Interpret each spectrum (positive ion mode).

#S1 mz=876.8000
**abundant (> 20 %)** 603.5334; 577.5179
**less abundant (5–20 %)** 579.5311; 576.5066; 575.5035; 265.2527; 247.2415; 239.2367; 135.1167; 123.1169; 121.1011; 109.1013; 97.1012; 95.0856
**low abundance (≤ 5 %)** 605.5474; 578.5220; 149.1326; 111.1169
triacylglycerol; TG 52:2; C55H102O6; [M+NH4]+. Sum composition; the individual chains are not resolved. tR 4449 s.
Peaks: m/z 603.5334 C39H71O4+ | m/z 579.5311 C37H71O4+ | m/z 577.5179 C37H69O4+ | m/z 575.5035 C37H67O4+ | m/z 265.2527 C18H33O+ | m/z 247.2415 C18H31+ | m/z 239.2367 C16H31O+ | m/z 149.1326 C11H17+ | m/z 135.1167 C10H15+ | m/z 123.1169 C9H15+ | m/z 121.1011 C9H13+ | m/z 111.1169 C8H15+ | m/z 109.1013 C8H13+ | m/z 97.1012 C7H13+ | m/z 95.0856 C7H11+

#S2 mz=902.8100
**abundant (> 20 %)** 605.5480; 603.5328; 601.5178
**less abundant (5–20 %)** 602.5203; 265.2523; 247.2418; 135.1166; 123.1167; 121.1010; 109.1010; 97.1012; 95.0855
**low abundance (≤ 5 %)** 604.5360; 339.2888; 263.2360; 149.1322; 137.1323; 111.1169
[M+NH4]+ of TG 54:3, C57H104O6 (rule-based lipid annotation). tR 4458 s.
Peaks: m/z 605.5480 C39H73O4+ | m/z 603.5328 C39H71O4+ | m/z 601.5178 C39H69O4+ | m/z 339.2888 C21H39O3+ | m/z 265.2523 C18H33O+ | m/z 247.2418 C18H31+ | m/z 149.1322 C11H17+ | m/z 135.1166 C10H15+ | m/z 123.1167 C9H15+ | m/z 121.1010 C9H13+ | m/z 111.1169 C8H15+ | m/z 109.1010 C8H13+ | m/z 97.1012 C7H13+ | m/z 95.0855 C7H11+

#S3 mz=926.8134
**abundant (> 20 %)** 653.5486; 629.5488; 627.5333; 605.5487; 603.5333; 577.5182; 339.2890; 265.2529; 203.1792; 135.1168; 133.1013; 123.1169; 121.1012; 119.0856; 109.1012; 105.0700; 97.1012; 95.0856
[M+NH4]+ of TG 56:5, C59H104O6 (rule-based lipid annotation). Sum composition; the individual chains are not resolved. tR 4476 s.
Peaks: m/z 653.5486 C43H73O4+ | m/z 629.5488 C41H73O4+ | m/z 627.5333 C41H71O4+ | m/z 605.5487 C39H73O4+ | m/z 603.5333 C39H71O4+ | m/z 577.5182 C37H69O4+ | m/z 339.2890 C21H39O3+ | m/z 265.2529 C18H33O+ | m/z 203.1792 C15H23+ | m/z 135.1168 C10H15+ | m/z 133.1013 C10H13+ | m/z 123.1169 C9H15+ | m/z 121.1012 C9H13+ | m/z 119.0856 C9H11+ | m/z 109.1012 C8H13+ | m/z 105.0700 C8H9+ | m/z 97.1012 C7H13+ | m/z 95.0856 C7H11+

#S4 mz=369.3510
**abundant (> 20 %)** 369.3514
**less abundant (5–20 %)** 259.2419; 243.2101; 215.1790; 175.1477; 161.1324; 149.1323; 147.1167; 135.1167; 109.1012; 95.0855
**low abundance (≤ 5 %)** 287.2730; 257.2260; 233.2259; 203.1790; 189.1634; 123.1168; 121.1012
Ion formula C27H45+; adduct and structure open. Class: Steroids and steroid derivatives. tR 4483 s.
Peaks: m/z 369.3514 precursor | m/z 287.2730 C21H35+ | m/z 259.2419 C19H31+ | m/z 257.2260 C19H29+ | m/z 243.2101 C18H27+ | m/z 233.2259 C17H29+ | m/z 215.1790 C16H23+ | m/z 203.1790 C15H23+ | m/z 189.1634 C14H21+ | m/z 175.1477 C13H19+ | m/z 161.1324 C12H17+ | m/z 149.1323 C11H17+ | m/z 147.1167 C11H15+ | m/z 135.1167 C10H15+ | m/z 123.1168 C9H15+ | m/z 121.1012 C9H13+ | m/z 109.1012 C8H13+ | m/z 95.0855 C7H11+

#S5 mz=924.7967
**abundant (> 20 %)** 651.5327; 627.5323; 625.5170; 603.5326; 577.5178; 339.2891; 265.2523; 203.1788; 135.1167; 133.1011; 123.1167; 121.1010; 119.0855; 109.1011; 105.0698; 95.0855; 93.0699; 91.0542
[M+NH4]+ of TG 56:6, C59H102O6 (rule-based lipid annotation). tR 4495 s.
Peaks: m/z 651.5327 C43H71O4+ | m/z 627.5323 C41H71O4+ | m/z 625.5170 C41H69O4+ | m/z 603.5326 C39H71O4+ | m/z 577.5178 C37H69O4+ | m/z 339.2891 C21H39O3+ | m/z 265.2523 C18H33O+ | m/z 203.1788 C15H23+ | m/z 135.1167 C10H15+ | m/z 133.1011 C10H13+ | m/z 123.1167 C9H15+ | m/z 121.1010 C9H13+ | m/z 119.0855 C9H11+ | m/z 109.1011 C8H13+ | m/z 105.0698 C8H9+ | m/z 95.0855 C7H11+ | m/z 93.0699 C7H9+ | m/z 91.0542 C7H7+

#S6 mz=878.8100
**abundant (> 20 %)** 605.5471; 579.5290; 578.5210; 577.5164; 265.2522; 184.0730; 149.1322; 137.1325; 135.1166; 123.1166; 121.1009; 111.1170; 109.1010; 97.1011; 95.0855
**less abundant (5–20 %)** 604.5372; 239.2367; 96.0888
[M+NH4]+ of TG 52:1, C55H104O6 (rule-based lipid annotation). tR 4510 s.
Peaks: m/z 605.5471 C39H73O4+ | m/z 577.5164 C37H69O4+ | m/z 265.2522 C18H33O+ | m/z 239.2367 C16H31O+ | m/z 149.1322 C11H17+ | m/z 137.1325 C10H17+ | m/z 135.1166 C10H15+ | m/z 123.1166 C9H15+ | m/z 121.1009 C9H13+ | m/z 111.1170 C8H15+ | m/z 109.1010 C8H13+ | m/z 97.1011 C7H13+ | m/z 95.0855 C7H11+

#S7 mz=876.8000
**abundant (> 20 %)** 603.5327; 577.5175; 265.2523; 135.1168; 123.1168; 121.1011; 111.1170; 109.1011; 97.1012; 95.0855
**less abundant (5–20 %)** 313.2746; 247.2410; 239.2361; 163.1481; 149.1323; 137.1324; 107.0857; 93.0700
Lipid: TG 52:2 (C55H102O6, [M+NH4]+). Sum composition; the individual chains are not resolved. tR 4515 s.
Peaks: m/z 603.5327 C39H71O4+ | m/z 577.5175 C37H69O4+ | m/z 313.2746 C19H37O3+ | m/z 265.2523 C18H33O+ | m/z 247.2410 C18H31+ | m/z 239.2361 C16H31O+ | m/z 163.1481 C12H19+ | m/z 149.1323 C11H17+ | m/z 137.1324 C10H17+ | m/z 135.1168 C10H15+ | m/z 123.1168 C9H15+ | m/z 121.1011 C9H13+ | m/z 111.1170 C8H15+ | m/z 109.1011 C8H13+ | m/z 107.0857 C8H11+ | m/z 97.1012 C7H13+ | m/z 95.0855 C7H11+ | m/z 93.0700 C7H9+

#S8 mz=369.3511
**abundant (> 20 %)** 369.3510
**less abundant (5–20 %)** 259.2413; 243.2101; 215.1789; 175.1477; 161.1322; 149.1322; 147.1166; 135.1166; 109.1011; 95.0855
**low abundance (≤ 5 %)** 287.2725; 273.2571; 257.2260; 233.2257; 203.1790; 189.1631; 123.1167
Ion formula C27H45+; adduct and structure open. Class: Steroids and steroid derivatives. tR 4545 s.
Peaks: m/z 369.3510 precursor | m/z 287.2725 C21H35+ | m/z 273.2571 C20H33+ | m/z 259.2413 C19H31+ | m/z 257.2260 C19H29+ | m/z 243.2101 C18H27+ | m/z 233.2257 C17H29+ | m/z 215.1789 C16H23+ | m/z 203.1790 C15H23+ | m/z 189.1631 C14H21+ | m/z 175.1477 C13H19+ | m/z 161.1322 C12H17+ | m/z 149.1322 C11H17+ | m/z 147.1166 C11H15+ | m/z 135.1166 C10H15+ | m/z 123.1167 C9H15+ | m/z 109.1011 C8H13+ | m/z 95.0855 C7H11+

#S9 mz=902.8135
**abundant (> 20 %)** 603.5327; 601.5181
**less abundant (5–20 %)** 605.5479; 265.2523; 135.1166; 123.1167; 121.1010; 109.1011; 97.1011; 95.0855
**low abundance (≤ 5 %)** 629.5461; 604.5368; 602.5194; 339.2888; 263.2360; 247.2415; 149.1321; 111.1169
Lipid: TG 54:3 (C57H104O6, [M+NH4]+). tR 4584 s.
Peaks: m/z 605.5479 C39H73O4+ | m/z 603.5327 C39H71O4+ | m/z 601.5181 C39H69O4+ | m/z 339.2888 C21H39O3+ | m/z 265.2523 C18H33O+ | m/z 247.2415 C18H31+ | m/z 149.1321 C11H17+ | m/z 135.1166 C10H15+ | m/z 123.1167 C9H15+ | m/z 121.1010 C9H13+ | m/z 111.1169 C8H15+ | m/z 109.1011 C8H13+ | m/z 97.1011 C7H13+ | m/z 95.0855 C7H11+

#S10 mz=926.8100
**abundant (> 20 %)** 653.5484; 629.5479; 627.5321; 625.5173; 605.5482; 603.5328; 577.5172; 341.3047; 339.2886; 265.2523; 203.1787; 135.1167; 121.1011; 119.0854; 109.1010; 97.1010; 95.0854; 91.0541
Level 3: TG 56:5 | C59H104O6 | [M+NH4]+. tR 4606 s.
Peaks: m/z 653.5484 C43H73O4+ | m/z 629.5479 C41H73O4+ | m/z 627.5321 C41H71O4+ | m/z 625.5173 C41H69O4+ | m/z 605.5482 C39H73O4+ | m/z 603.5328 C39H71O4+ | m/z 577.5172 C37H69O4+ | m/z 341.3047 C21H41O3+ | m/z 339.2886 C21H39O3+ | m/z 265.2523 C18H33O+ | m/z 203.1787 C15H23+ | m/z 135.1167 C10H15+ | m/z 121.1011 C9H13+ | m/z 119.0854 C9H11+ | m/z 109.1010 C8H13+ | m/z 97.1010 C7H13+ | m/z 95.0854 C7H11+ | m/z 91.0541 C7H7+

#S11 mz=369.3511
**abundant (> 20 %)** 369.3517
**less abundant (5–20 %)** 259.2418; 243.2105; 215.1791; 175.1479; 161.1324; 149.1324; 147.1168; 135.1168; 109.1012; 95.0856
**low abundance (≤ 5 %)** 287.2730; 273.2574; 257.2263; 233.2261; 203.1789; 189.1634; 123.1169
Ion formula C27H45+; adduct and structure open. Class: Steroids and steroid derivatives. tR 4611 s.
Peaks: m/z 369.3517 precursor | m/z 287.2730 C21H35+ | m/z 273.2574 C20H33+ | m/z 259.2418 C19H31+ | m/z 257.2263 C19H29+ | m/z 243.2105 C18H27+ | m/z 233.2261 C17H29+ | m/z 215.1791 C16H23+ | m/z 203.1789 C15H23+ | m/z 189.1634 C14H21+ | m/z 175.1479 C13H19+ | m/z 161.1324 C12H17+ | m/z 149.1324 C11H17+ | m/z 147.1168 C11H15+ | m/z 135.1168 C10H15+ | m/z 123.1169 C9H15+ | m/z 109.1012 C8H13+ | m/z 95.0856 C7H11+

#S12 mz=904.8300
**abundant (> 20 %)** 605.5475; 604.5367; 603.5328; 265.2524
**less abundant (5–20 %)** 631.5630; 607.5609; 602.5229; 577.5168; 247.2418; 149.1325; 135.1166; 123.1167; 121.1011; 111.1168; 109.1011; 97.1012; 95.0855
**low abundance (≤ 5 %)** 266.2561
Lipid: TG 54:2 (C57H106O6, [M+NH4]+). Only the total of carbons and double bonds is known. tR 4629 s.
Peaks: m/z 631.5630 C41H75O4+ | m/z 607.5609 C39H75O4+ | m/z 605.5475 C39H73O4+ | m/z 603.5328 C39H71O4+ | m/z 577.5168 C37H69O4+ | m/z 265.2524 C18H33O+ | m/z 247.2418 C18H31+ | m/z 149.1325 C11H17+ | m/z 135.1166 C10H15+ | m/z 123.1167 C9H15+ | m/z 121.1011 C9H13+ | m/z 111.1168 C8H15+ | m/z 109.1011 C8H13+ | m/z 97.1012 C7H13+ | m/z 95.0855 C7H11+

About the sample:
Source: Mus musculus; MERS coronavirus
MS platform: LTQ Orbitrap Velos
This injection: strain: C57BL/6J-hDPP4; time: day 4; method: lipidomics LC-MS/MS positive mode, LTQ Orbitrap Velos, HSS T3; dose: 5x10^6 pfu; material: lung; treatment: icMERS-CoV MA1 infection, 5x10^6 pfu
Dataset: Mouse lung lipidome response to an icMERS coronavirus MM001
